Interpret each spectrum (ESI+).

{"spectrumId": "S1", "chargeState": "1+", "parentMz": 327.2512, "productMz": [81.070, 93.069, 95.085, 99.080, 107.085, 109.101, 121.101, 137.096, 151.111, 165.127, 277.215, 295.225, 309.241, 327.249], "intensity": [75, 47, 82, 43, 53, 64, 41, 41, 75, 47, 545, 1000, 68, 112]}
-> Ion C19H35O4+, likely [M+H]+ of C19H34O4; structure open. RT 637 s.
Annotated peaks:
m/z 327.249 precursor
m/z 309.241 C19H33O3+ loss of H2O
m/z 295.225 C18H31O3+ loss of CH4O
m/z 277.215 C18H29O2+ loss of CH6O2
m/z 165.127 C11H17O+
m/z 151.111 C10H15O+
m/z 137.096 C9H13O+
m/z 121.101 C9H13+
m/z 109.101 C8H13+
m/z 107.085 C8H11+
m/z 99.080 C6H11O+
m/z 95.085 C7H11+
m/z 93.069 C7H9+
m/z 81.070 C6H9+
Possible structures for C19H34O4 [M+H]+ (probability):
methyl 9,12-dioxooctadecanoate, CCCCCCC(=O)CCC(=O)CCCCCCCC(=O)OC, p=0.22
methyl 8,11-dioxooctadecanoate, CCCCCCCC(=O)CCC(=O)CCCCCCC(=O)OC, p=0.03
none of these, p=0.75

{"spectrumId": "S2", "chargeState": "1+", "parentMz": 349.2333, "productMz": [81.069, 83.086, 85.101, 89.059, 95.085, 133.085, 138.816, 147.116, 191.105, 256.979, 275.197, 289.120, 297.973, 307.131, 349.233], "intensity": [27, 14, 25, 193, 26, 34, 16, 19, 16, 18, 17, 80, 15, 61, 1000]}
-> Ion C19H34NaO4+, likely [M+Na]+ of C19H34O4; structure open. Another ion of the same compound would help confirm this. RT 637 s.
Annotated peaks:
m/z 349.233 precursor
m/z 275.197 C16H28NaO2+ loss of C3H6O2
m/z 191.105 C12H15O2+
m/z 147.116 C11H15+
m/z 95.085 C7H11+
m/z 85.101 C6H13+
m/z 83.086 C6H11+
m/z 81.069 C6H9+

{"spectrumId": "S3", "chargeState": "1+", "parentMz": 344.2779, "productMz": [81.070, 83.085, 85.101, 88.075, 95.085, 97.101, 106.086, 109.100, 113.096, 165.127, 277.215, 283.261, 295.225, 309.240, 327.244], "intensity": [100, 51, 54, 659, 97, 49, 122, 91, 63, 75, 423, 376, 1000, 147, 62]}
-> Ion formula C19H38NO4+; adduct and structure open. RT 638 s.
Annotated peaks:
m/z 295.225 C18H31O3+ loss of CH7NO
m/z 283.261 C18H35O2+ loss of CH3NO2
m/z 277.215 C18H29O2+ loss of CH9NO2
m/z 165.127 C11H17O+
m/z 113.096 C7H13O+
m/z 109.100 C8H13+
m/z 97.101 C7H13+
m/z 95.085 C7H11+
m/z 85.101 C6H13+
m/z 83.085 C6H11+
m/z 81.070 C6H9+

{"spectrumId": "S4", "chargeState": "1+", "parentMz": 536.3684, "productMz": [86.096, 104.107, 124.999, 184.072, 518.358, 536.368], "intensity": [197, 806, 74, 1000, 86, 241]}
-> [M+H]+ of LPC 19:1, C27H54NO7P (rule-based lipid annotation). RT 640 s.
Annotated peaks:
m/z 536.368 precursor
m/z 518.358 C27H53NO6P+ loss of H2O
m/z 184.072 C5H15NO4P+
m/z 124.999 C2H6O4P+
m/z 104.107 C5H14NO+
m/z 86.096 C5H12N+

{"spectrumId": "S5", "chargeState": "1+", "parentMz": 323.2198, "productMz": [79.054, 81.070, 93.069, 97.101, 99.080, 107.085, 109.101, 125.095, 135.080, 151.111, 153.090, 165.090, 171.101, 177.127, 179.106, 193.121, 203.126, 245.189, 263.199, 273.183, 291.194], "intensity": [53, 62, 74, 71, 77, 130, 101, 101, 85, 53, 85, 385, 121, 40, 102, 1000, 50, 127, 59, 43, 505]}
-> Ion formula C19H31O4+; adduct and structure open. RT 645 s.
Annotated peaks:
m/z 291.194 C18H27O3+ loss of CH4O
m/z 273.183 C18H25O2+ loss of CH6O2
m/z 263.199 C17H27O2+ loss of C2H4O2
m/z 245.189 C17H25O+ loss of C2H6O3
m/z 203.126 C10H19O4+
m/z 193.121 C12H17O2+
m/z 179.106 C11H15O2+
m/z 177.127 C12H17O+
m/z 171.101 C9H15O3+
m/z 165.090 C10H13O2+
m/z 153.090 C9H13O2+
m/z 151.111 C10H15O+
m/z 135.080 C9H11O+
m/z 125.095 C8H13O+
m/z 109.101 C8H13+
m/z 107.085 C8H11+
m/z 99.080 C6H11O+
m/z 97.101 C7H13+
m/z 93.069 C7H9+
m/z 81.070 C6H9+
m/z 79.054 C6H7+

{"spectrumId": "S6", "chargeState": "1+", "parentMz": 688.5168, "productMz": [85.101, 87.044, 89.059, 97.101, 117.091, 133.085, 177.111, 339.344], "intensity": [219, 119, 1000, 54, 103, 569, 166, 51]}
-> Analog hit: Polidocanol | CCCCCCCCCCCCOCCOCCOCCOCCOCCOCCOCCOCCOCCO | [M+NH4]+ | delta +88.0524 | +C4H8O2. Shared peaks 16, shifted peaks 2. That gives C34H70O12 ([M+NH4]+). Treat the relationship as a lead only. RT 647 s.
Annotated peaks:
m/z 177.111 C8H17O4+
m/z 133.085 C6H13O3+
m/z 117.091 C6H13O2+
m/z 97.101 C7H13+
m/z 89.059 C4H9O2+
m/z 87.044 C4H7O2+
m/z 85.101 C6H13+

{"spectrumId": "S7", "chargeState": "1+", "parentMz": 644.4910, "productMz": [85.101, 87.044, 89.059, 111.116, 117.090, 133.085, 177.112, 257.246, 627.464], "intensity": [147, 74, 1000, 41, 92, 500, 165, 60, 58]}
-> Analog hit: Polidocanol | CCCCCCCCCCCCOCCOCCOCCOCCOCCOCCOCCOCCOCCO | [M+NH4]+ | delta +44.0262 | +C2H4O. (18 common, 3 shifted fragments) That gives C32H66O11 ([M+NH4]+). The scaffold is a hypothesis. RT 648 s.
Annotated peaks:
m/z 627.464 C32H67O11+ loss of NH3
m/z 257.246 C16H33O2+
m/z 177.112 C8H17O4+
m/z 133.085 C6H13O3+
m/z 117.090 C6H13O2+
m/z 111.116 C8H15+
m/z 89.059 C4H9O2+
m/z 87.044 C4H7O2+
m/z 85.101 C6H13+

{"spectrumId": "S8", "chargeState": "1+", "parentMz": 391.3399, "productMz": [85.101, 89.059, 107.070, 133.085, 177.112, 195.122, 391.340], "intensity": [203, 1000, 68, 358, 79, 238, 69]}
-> Ion formula C22H47O5+; adduct and structure open. RT 680 s.
Annotated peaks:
m/z 391.340 precursor
m/z 195.122 C8H19O5+
m/z 107.070 C4H11O3+
m/z 85.101 C6H13+

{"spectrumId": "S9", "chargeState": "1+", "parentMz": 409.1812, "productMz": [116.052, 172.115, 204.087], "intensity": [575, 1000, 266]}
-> Not annotated. RT 690 s.

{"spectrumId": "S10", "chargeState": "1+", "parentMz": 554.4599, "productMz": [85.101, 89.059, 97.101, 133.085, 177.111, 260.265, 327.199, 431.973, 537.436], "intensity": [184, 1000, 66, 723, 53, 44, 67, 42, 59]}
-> Ion C29H64NO8+, likely [M+NH4]+ of C29H60O8; structure open. RT 693 s.
Annotated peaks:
m/z 97.101 C7H13+
m/z 85.101 C6H13+
Possible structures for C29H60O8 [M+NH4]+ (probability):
CCCCCCCCCCCCCCCOCCOCCOCCOCCOCCOCCOCCO, p=0.48
none of these, p=0.52

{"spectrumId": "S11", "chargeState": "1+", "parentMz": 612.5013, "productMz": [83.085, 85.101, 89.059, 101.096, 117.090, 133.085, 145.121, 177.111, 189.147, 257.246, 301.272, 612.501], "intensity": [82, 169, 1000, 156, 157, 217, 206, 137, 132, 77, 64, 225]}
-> Ion C32H70NO9+, likely [M+NH4]+ of C32H66O9; structure open. RT 700 s.
Annotated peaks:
m/z 612.501 precursor
m/z 301.272 C18H37O3+
m/z 257.246 C16H33O2+
m/z 189.147 C10H21O3+
m/z 145.121 C8H17O2+
m/z 117.090 C6H13O2+
m/z 101.096 C6H13O+
m/z 85.101 C6H13+
m/z 83.085 C6H11+
Possible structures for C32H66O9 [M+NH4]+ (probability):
CCCCCCCCCCCCCCCCOCCOCCOCCOCCOCCOCCOCCOCCO, p=0.53
none of these, p=0.47

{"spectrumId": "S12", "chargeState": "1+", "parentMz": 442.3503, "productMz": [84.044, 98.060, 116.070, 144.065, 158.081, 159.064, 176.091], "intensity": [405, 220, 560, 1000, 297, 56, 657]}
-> Ion formula C25H48NO5+; adduct and structure open. RT 700 s.
Annotated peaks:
m/z 176.091 C7H14NO4+
m/z 159.064 C7H11O4+
m/z 158.081 C7H12NO3+
m/z 144.065 C6H10NO3+
m/z 116.070 C5H10NO2+
m/z 98.060 C5H8NO+
m/z 84.044 C4H6NO+

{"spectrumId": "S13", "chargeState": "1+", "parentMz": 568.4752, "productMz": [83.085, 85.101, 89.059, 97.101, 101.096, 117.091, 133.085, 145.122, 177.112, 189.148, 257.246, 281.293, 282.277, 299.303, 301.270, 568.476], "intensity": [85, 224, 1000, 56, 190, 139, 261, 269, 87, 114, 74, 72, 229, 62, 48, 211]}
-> Ion formula C30H66NO8+; adduct and structure open. Class: Organooxygen compounds. RT 702 s.
Annotated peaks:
m/z 568.476 precursor
m/z 282.277 C18H36NO+
m/z 257.246 C16H33O2+
m/z 189.148 C10H21O3+
m/z 145.122 C8H17O2+
m/z 117.091 C6H13O2+
m/z 101.096 C6H13O+
m/z 97.101 C7H13+
m/z 85.101 C6H13+
m/z 83.085 C6H11+

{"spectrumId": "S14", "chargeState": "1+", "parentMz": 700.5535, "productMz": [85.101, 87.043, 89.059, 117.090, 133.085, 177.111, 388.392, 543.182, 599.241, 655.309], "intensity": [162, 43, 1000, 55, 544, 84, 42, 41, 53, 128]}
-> Ion C36H78NO11+, likely [M+NH4]+ of C36H74O11; structure open. Class: Organooxygen compounds. RT 707 s.
Annotated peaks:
m/z 177.111 C8H17O4+
m/z 133.085 C6H13O3+
m/z 117.090 C6H13O2+
m/z 89.059 C4H9O2+
m/z 87.043 C4H7O2+
m/z 85.101 C6H13+
Possible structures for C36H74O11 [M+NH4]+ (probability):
CCCCCCCCCCCCCCCCOCCOCCOCCOCCOCCOCCOCCOCCOCCOCCO, p=0.50
none of these, p=0.50

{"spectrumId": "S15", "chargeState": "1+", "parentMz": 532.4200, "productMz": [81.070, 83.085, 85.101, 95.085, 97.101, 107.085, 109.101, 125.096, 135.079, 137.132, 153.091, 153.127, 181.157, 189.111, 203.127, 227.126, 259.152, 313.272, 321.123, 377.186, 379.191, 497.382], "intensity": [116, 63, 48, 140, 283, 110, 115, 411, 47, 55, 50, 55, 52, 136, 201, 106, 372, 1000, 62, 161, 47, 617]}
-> Tentative composition C29H58NO7+. RT 714 s.
Annotated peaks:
m/z 497.382 C29H53O6+ loss of H2O + NH3
m/z 313.272 C19H37O3+
m/z 259.152 C13H23O5+
m/z 227.126 C12H19O4+
m/z 203.127 C10H19O4+
m/z 189.111 C9H17O4+
m/z 181.157 C12H21O+
m/z 153.127 C10H17O+
m/z 153.091 C9H13O2+
m/z 137.132 C10H17+
m/z 135.079 C9H11O+
m/z 125.096 C8H13O+
m/z 109.101 C8H13+
m/z 107.085 C8H11+
m/z 97.101 C7H13+
m/z 95.085 C7H11+
m/z 85.101 C6H13+
m/z 83.085 C6H11+
m/z 81.070 C6H9+

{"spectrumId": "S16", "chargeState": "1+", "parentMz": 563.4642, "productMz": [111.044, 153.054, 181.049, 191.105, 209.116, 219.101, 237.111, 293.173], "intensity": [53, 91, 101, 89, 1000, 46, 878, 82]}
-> Ion formula C35H63O5+; adduct and structure open. RT 720 s.
Annotated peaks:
m/z 293.173 C17H25O4+
m/z 237.111 C13H17O4+
m/z 219.101 C13H15O3+
m/z 209.116 C12H17O3+
m/z 191.105 C12H15O2+
m/z 181.049 C9H9O4+
m/z 153.054 C8H9O3+
m/z 111.044 C6H7O2+

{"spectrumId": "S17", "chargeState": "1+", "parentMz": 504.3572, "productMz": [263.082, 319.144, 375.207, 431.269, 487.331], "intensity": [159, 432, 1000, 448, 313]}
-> Ion formula C30H51NO3P+; adduct and structure open. Another ion of the same compound would help confirm this. RT 727 s.
Annotated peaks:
m/z 487.331 C30H48O3P+ loss of NH3
m/z 431.269 C26H40O3P+ loss of C4H11N
m/z 375.207 C22H32O3P+
m/z 319.144 C18H24O3P+
m/z 263.082 C14H16O3P+

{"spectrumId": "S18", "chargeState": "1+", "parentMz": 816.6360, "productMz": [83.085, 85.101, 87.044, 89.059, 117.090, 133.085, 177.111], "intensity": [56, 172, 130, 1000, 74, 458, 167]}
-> Ion C42H90NO13+, likely [M+NH4]+ of C42H86O13; structure open. RT 748 s.
Annotated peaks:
m/z 177.111 C8H17O4+
m/z 133.085 C6H13O3+
m/z 117.090 C6H13O2+
m/z 89.059 C4H9O2+
m/z 87.044 C4H7O2+
m/z 85.101 C6H13+
m/z 83.085 C6H11+
Possible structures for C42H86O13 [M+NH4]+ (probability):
CCCCCCCCCCCCCCCCCCOCCOCCOCCOCCOCCOCCOCCOCCOCCOCCOCCOCCO, p=0.30
none of these, p=0.70

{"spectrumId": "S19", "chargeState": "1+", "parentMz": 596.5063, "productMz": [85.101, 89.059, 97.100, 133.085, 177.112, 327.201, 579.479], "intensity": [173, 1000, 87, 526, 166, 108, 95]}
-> Ion C32H70NO8+, likely [M+NH4]+ of C32H66O8; structure open. RT 754 s.
Annotated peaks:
m/z 579.479 C32H67O8+ loss of NH3
m/z 327.201 C14H31O8+
m/z 97.100 C7H13+
m/z 85.101 C6H13+
Possible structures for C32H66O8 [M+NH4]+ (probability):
CCCCCCCCCCCCCCCCCCOCCOCCOCCOCCOCCOCCOCCO, p=0.51
none of these, p=0.49

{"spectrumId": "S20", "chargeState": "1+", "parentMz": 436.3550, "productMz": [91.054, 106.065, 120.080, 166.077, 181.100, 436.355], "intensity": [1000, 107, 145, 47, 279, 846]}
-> Ion formula C30H46NO+; adduct and structure open. RT 773 s.
Annotated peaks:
m/z 436.355 precursor
m/z 181.100 C14H13+
m/z 120.080 C8H10N+
m/z 106.065 C7H8N+
m/z 91.054 C7H7+

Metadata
Source given for the study: environmental samples
Instrument: Q Exactive
Study design: Non-targeted LC-MS/MS of dissolved organic matter extracted from Amazon rain-forest soil water. Samples appear to be taken at several sites, replicate plots and depths or times, alongside blanks and QC runs.
Run details: method: C18 reverse phase, positive mode, Q Exactive; extract: solid phase extraction (PPL), methanol; material: soil dissolved organic matter
Dataset: Soil DOM
Repository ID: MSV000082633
